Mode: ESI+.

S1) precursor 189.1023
strong (>30%): 189.1023 [precursor] 174.0789 [C10H10N2O+•]
medium (5-30%): 160.0758 [C10H10NO+ (loss of CH3N)] 162.0914 [C10H12NO+ (loss of HCN)] 172.0758 [C11H10NO+ (loss of NH3)]
weak (<5%): 146.0602 [C9H8NO+ (loss of C2H5N)] 122.0601 147.0632 56.0501 112.0758 147.0689
Annotation: Composition C11H13N2O+; not identified further. RT 5.9 min.

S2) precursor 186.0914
strong (>30%): 186.0914 [precursor]
medium (5-30%): 171.0679 [C11H9NO+•] 159.0805 [C11H11O+ (loss of HCN)] 158.0965 [C11H12N+ (loss of CO)]
weak (<5%): 131.0857 [C10H11+ (loss of C2HNO)] 158.0726 [C11H10O+•] 127.0755 138.0551 184.0762 157.0887 169.0888 170.0600 [C11H8NO+ (loss of CH4)] 144.0570 169.0645 [C12H9O+ (loss of NH3)] 141.0699 [C11H9+ (loss of CH3NO)] 168.0810 [C12H10N+ (loss of H2O)] 158.0598 [C10H8NO+ (loss of C2H4)] 154.0652 [C11H8N+ (loss of CH4O)] 146.0600 [C9H8NO+ (loss of C3H4)] 121.9715 130.0652 143.0733 144.0658 144.0809 126.0548
Annotation: Composition C12H12NO+; not identified further. RT 5.7 min.

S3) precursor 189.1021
strong (>30%): 189.1022 [precursor]
medium (5-30%): 160.0757 [C10H10NO+ (loss of CH3N)] 162.0913 [C10H12NO+ (loss of HCN)] 172.0756 [C11H10NO+ (loss of NH3)] 174.0788 [C10H10N2O+•]
weak (<5%): 161.0708 [C9H9N2O+ (loss of C2H4)] 112.0757 [C6H10NO+ (loss of C5H3N)] 171.0915 [C11H11N2+ (loss of H2O)] 147.0679 146.0599 [C9H8NO+ (loss of C2H5N)] 145.0648 144.0808 113.9637 70.0656 131.9743
Annotation: Composition C11H13N2O+; not identified further. RT 5.6 min.

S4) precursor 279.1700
strong (>30%): 160.0757 [C10H10NO+] 279.1700 [precursor] 189.1023 [C11H13N2O+ (loss of C4H10O2)]
medium (5-30%): 114.0914 [C6H12NO+] 261.1595 [C15H21N2O2+ (loss of H2O)] 132.1020 [C6H14NO2+]
weak (<5%): 148.0757
Annotation: C15H23N2O3+; most likely C15H22N2O3 as [M+H]+. No structure assigned. Class: Indoles and derivatives. RT 5.8 min.
Candidates for C15H22N2O3 [M+H]+, with the chance of each: 0.16 CC(C)(O)C(O)CNCCc1c[nH]c2ccc(O)cc12 (in silico); 0.84 something else

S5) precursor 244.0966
strong (>30%): 184.0757 [C12H10NO+ (loss of C2H4O2)] 212.0707 [C13H10NO2+ (loss of CH4O)] 244.0968 [precursor]
medium (5-30%): 160.0758 [C10H10NO+ (loss of C4H4O2)] 85.0763 156.0810 [C11H10N+ (loss of C3H4O3)] 72.0813 198.0919 [C13H12NO+ (loss of CH2O2)]
weak (<5%): 230.0810 [C13H12NO3+ (loss of CH2)] 89.1076 86.0967 185.0835 186.0916 85.0286 102.0915 70.0655 128.1070 216.1024 203.1184 167.0732 183.0681 226.0855 220.9068 103.0948 198.0577 131.1068 219.9114 134.8898 136.8902 205.9380
Annotation: Level 4: C14H14NO3+. RT 5.7 min.

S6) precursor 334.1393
strong (>30%): 334.1393 [precursor] 160.0758 [C10H10NO+] 175.0713 [C6H11N2O4+]
medium (5-30%): 187.0865 [C11H11N2O+] 186.0552 [C11H8NO2+]
weak (<5%): 292.1768 148.0604 [C5H10NO4+] 157.0608 130.0501 320.3423 257.0919 100.8657 132.0809 110.0615 80.0189
Annotation: C16H20N3O5+; most likely C16H19N3O5 as [M+H]+. No structure assigned. Class: Carboxylic acids and derivatives. RT 5.6 min.

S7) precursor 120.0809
strong (>30%): 120.0809 [precursor]
medium (5-30%): 103.0544 [C8H7+ (loss of NH3)] 97.0078 93.0701 [C7H9+ (loss of HCN)] 78.9974 92.0497 [C6H6N+ (loss of C2H4)] 78.9309
weak (<5%): 102.0133 91.0546 [C7H7+ (loss of CH3N)] 96.9413 74.0604 65.0390 [C5H5+ (loss of C3H5N)] 56.0500 [C3H6N+ (loss of C5H4)] 60.9870 102.0221 118.0650 61.9284 79.0545 60.9583 79.0215 102.0551 53.0392 95.0494
Annotation: Composition C8H10N+; not identified further. RT 6.0 min.

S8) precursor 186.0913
strong (>30%): 186.0914 [precursor]
medium (5-30%): 171.0679 [C11H9NO+•] 159.0805 [C11H11O+ (loss of HCN)] 158.0964 [C11H12N+ (loss of CO)]
weak (<5%): 131.0854 [C10H11+ (loss of C2HNO)] 158.0725 [C11H10O+•] 169.0888 157.0888 168.0807 [C12H10N+ (loss of H2O)] 170.0597 [C11H8NO+ (loss of CH4)] 92.0330 121.0344 138.0553 126.0553 125.1145 168.1399 63.0479 79.0128 144.0654 124.0438
Annotation: C12H12NO+; most likely C12H11NO as [M+H]+. No structure assigned. RT 5.7 min.

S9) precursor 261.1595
strong (>30%): 160.0758 [C10H10NO+]
medium (5-30%): 261.1595 [precursor] 114.0914 [C6H12NO+] 189.1023 [C11H13N2O+ (loss of C4H8O)] 202.0864 [C12H12NO2+ (loss of C3H9N)] 184.0758 [C12H10NO+ (loss of C3H11NO)] 148.0758 [C9H10NO+]
weak (<5%): 244.0966 174.0914 232.0969 243.1128
Annotation: Composition C15H21N2O2+; not identified further. Class: Indoles and derivatives. RT 5.8 min.

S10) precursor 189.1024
strong (>30%): 189.1023 [precursor]
medium (5-30%): 160.0758 [C10H10NO+ (loss of CH3N)] 162.0914 [C10H12NO+ (loss of HCN)] 174.0789 [C10H10N2O+•] 130.0944 172.0758 [C11H10NO+ (loss of NH3)] 129.0911
weak (<5%): 146.0601 [C9H8NO+ (loss of C2H5N)] 161.0711 [C9H9N2O+ (loss of C2H4)] 147.0634 112.0757 [C6H10NO+ (loss of C5H3N)] 171.0918 [C11H11N2+ (loss of H2O)] 113.9638 122.0602 144.0809 131.9744 147.0684 145.0651 118.0654
Annotation: Composition C11H13N2O+; not identified further. RT 6.0 min.

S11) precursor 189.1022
strong (>30%): 189.1024 [precursor] 160.0758 [C10H10NO+ (loss of CH3N)]
medium (5-30%): 162.0914 [C10H12NO+ (loss of HCN)] 174.0790 [C10H10N2O+•] 172.0758 [C11H10NO+ (loss of NH3)]
weak (<5%): 146.0602 [C9H8NO+ (loss of C2H5N)] 147.0681 171.0915 112.0758 122.0601 144.0808 148.0712 145.0650 161.0793 72.0812
Annotation: Composition C11H13N2O+; not identified further. RT 5.6 min.

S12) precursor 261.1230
strong (>30%): 160.0758 [C10H10NO+] 261.1232 [precursor]
medium (5-30%): 244.0967 [C14H14NO3+ (loss of NH3)] 232.0968 [C13H14NO3+ (loss of CH3N)] 148.0758 [C9H10NO+] 114.0550 [C5H8NO2+] 184.0758 [C12H10NO+ (loss of C2H7NO2)] 200.0708 [C12H10NO2+ (loss of C2H7NO)]
weak (<5%): 174.0915 [C11H12NO+ (loss of C3H5NO2)] 188.0944 162.0915 201.1025 244.1328 243.1129 102.0551 226.0870 172.0756 198.0914 86.0967
Annotation: C14H17N2O3+; most likely C14H16N2O3 as [M+H]+. No structure assigned. Class: Harmala alkaloids. RT 5.6 min.
Candidates for C14H16N2O3 [M+H]+, with the chance of each: 0.15 O=C(O)CCC1NCCc2c1[nH]c1ccc(O)cc21 (in silico); 0.05 COC(=O)C1(C)NCCc2c1[nH]c1ccc(O)cc21; 0.80 something else

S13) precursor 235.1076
strong (>30%): 203.0817 [C11H11N2O2+ (loss of CH4O)] 175.0867 [C10H11N2O+ (loss of C2H4O2)]
medium (5-30%): 174.0551 [C10H8NO2+ (loss of C2H7NO)] 176.0707 [C10H10NO2+ (loss of C2H5NO)] 160.0758 [C10H10NO+ (loss of C2H5NO2)] 146.0602 [C9H8NO+ (loss of C3H7NO2)] 235.1078 [precursor] 186.0551 [C11H8NO2+ (loss of CH7NO)] 191.0817 [C10H11N2O2+ (loss of C2H4O)]
weak (<5%): 148.0760 74.0605 158.0601 185.0715 190.0863 217.0973 148.0393 192.0658 211.9408 134.0602 70.0291 193.0974 84.0447 199.1161 90.0552 193.9300
Annotation: Composition C12H15N2O3+; not identified further. RT 6.0 min.

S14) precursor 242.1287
strong (>30%): 160.0758 [C10H10NO+ (loss of C4H6N2)] 242.1287 [precursor]
medium (5-30%): 83.0607 [C4H7N2+] 136.0619
weak (<5%): 236.8783 199.0868 210.1245 231.8992 210.0548 107.0492
Annotation: C14H16N3O+; most likely C14H15N3O as [M+H]+. No structure assigned. RT 6.0 min.

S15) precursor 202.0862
strong (>30%): 202.0864 [precursor] 160.0758 [C10H10NO+ (loss of C2H2O)]
medium (5-30%): 184.0758 [C12H10NO+ (loss of H2O)]
weak (<5%): 174.0914 [C11H12NO+ (loss of CO)] 161.0791 156.0811 [C11H10N+ (loss of CH2O2)] 159.0678 185.0794
Annotation: Formula C12H11NO2 ([M+H]+), rings plus double bonds: 8. No structure assigned. RT 5.8 min.

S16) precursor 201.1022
strong (>30%): 201.1024 [precursor] 160.0758 [C10H10NO+ (loss of C2H3N)]
medium (5-30%): 184.0758 [C12H10NO+ (loss of NH3)]
weak (<5%): 172.0758 [C11H10NO+ (loss of CH3N)] 156.0809 132.0808 186.0788 68.0500
Annotation: Composition C12H13N2O+; not identified further. RT 5.8 min.

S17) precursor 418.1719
strong (>30%): 160.0758 [C10H10NO+] 400.1615 [C19H22N5O5+ (loss of H2O)] 374.1823 [C18H24N5O4+ (loss of CO2)]
medium (5-30%): 146.0602 [C9H8NO+] 386.1456 [C18H20N5O5+ (loss of CH4O)] 418.1732 [precursor] 342.1556 [C17H20N5O3+ (loss of C2H4O3)]
weak (<5%): 156.0771 [C6H10N3O2+] 266.0924 298.1183 341.1240 283.1186 198.0876 241.0929 315.1450 92.0363 357.1543 182.0561 382.1492 342.1088 147.0628 239.1053 161.0784 401.1501
Annotation: C19H24N5O6+; most likely C19H23N5O6 as [M+H]+. No structure assigned. RT 6.0 min.

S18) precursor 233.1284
strong (>30%): 160.0758 [C10H10NO+ (loss of C3H7NO)] 191.0816 [C10H11N2O2+ (loss of C3H6)]
medium (5-30%): 233.1285 [precursor] 201.1024 [C12H13N2O+ (loss of CH4O)] 184.0759 [C12H10NO+ (loss of CH7NO)] 216.1020 [C13H14NO2+ (loss of NH3)] 84.0811 [C5H10N+] 215.0816
weak (<5%): 174.0551 [C10H8NO2+ (loss of C3H9N)] 173.0710 [C10H9N2O+ (loss of C3H8O)] 188.0902 162.0549 172.0756 187.0868 146.0603 176.0707 177.1022 215.1181 186.0914 155.0606 205.0977 148.0394 198.0914 175.0873 74.0605
Annotation: C13H17N2O2+; most likely C13H16N2O2 as [M+H]+. No structure assigned. Class: Indoles and derivatives. RT 5.9 min.
Candidates for C13H16N2O2 [M+H]+, with the chance of each: 0.19 C3:0 Serotonin, CCC(=O)NCCc1c[nH]c2ccc(O)cc12 (in silico); 0.03 N-[2-(8-hydroxyindolizin-1-yl)ethyl]propanamide, CCC(=O)NCCc1ccn2cccc(O)c12; 0.78 something else

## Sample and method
Source: Caenorhabditis elegans
Acquired on: Q Exactive HF
Preparation in this study: Lyophilized worm pellets or media extracted with methanol, dried, resuspended in methanol. Hypersil GOLD C18 UHPLC, water-acetonitrile with formic acid, Q Exactive HF, ESI positive, MS2 top10.
This injection: strain: N2 (wild type); genotype: wild type; material: worm body (endo-metabolome); method: positive mode, MS2 top10
Data set: Serotonin biosynthesis and metabolism in C. elegans
